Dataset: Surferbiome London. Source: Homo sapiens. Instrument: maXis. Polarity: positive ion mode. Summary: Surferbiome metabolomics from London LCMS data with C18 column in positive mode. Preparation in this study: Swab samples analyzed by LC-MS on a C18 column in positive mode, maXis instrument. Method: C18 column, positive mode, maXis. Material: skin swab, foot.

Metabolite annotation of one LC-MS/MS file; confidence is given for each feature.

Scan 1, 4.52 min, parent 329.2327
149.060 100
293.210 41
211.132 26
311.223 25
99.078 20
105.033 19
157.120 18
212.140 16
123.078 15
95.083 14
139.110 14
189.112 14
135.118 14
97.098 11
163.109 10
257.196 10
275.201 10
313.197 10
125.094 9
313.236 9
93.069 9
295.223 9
Composition C18H33O5+; not identified further. Estimated probability 0.91.
Fragment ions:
93.069: C7H9+
105.033: C7H5O+
139.110: C9H15O+ loss of C9H18O4
149.060: C9H9O2+ loss of C9H24O3
189.112: C9H17O4+ loss of C9H16O
211.132: C12H19O3+ loss of C6H14O2
275.201: C18H27O2+ loss of 3 H2O
293.210: C18H29O3+ loss of 2 H2O

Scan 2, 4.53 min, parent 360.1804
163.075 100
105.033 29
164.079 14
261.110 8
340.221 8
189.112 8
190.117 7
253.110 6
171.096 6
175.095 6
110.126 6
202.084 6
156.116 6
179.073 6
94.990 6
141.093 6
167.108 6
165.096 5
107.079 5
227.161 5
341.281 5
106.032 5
Composition C20H26NO5+; not identified further. Estimated probability 0.93.
Fragment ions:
105.033: C7H5O+
163.075: C10H11O2+ loss of C10H15NO3
175.095: C8H15O4+ loss of C12H11NO
189.112: C9H17O4+ loss of C11H9NO
261.110: C15H17O4+ loss of C5H9NO

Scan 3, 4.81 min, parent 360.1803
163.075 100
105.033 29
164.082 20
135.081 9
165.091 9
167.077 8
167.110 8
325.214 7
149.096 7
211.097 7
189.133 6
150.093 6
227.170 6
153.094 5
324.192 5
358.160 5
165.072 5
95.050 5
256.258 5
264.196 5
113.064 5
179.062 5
Composition C20H26NO5+; not identified further. Estimated probability 0.92.
Fragment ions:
105.033: C7H5O+
135.081: C9H11O+
149.096: C10H13O+
163.075: C10H11O2+ loss of C10H15NO3
164.082: C10H12O2+•
165.091: C10H13O2+ loss of C10H13NO3

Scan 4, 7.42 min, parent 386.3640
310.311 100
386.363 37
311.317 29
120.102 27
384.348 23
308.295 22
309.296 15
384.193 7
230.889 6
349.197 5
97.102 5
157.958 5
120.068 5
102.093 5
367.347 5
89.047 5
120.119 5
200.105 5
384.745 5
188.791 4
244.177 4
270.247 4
Composition C23H48NO3+; not identified further. Class: Fatty Acyls. Estimated probability 0.93.
Fragment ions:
97.102: C7H13+
120.102: C5H14NO2+
308.295: C20H38NO+ loss of C3H10O2
310.311: C20H40NO+ loss of C3H8O2
386.363: C23H48NO3+ precursor

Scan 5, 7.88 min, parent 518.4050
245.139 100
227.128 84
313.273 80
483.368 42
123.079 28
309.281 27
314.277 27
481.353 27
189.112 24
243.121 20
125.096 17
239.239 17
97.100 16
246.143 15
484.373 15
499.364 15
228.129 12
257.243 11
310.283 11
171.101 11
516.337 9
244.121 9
Composition C28H56NO7+; not identified further. Class: Glycerolipids. Estimated probability 0.94.
Fragment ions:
97.100: C7H13+
125.096: C8H13O+
171.101: C9H15O3+
189.112: C9H17O4+
227.128: C12H19O4+
243.121: C12H19O5+
245.139: C15H19NO2+•
313.273: C19H37O3+
483.368: C28H51O6+ loss of H2O + NH3
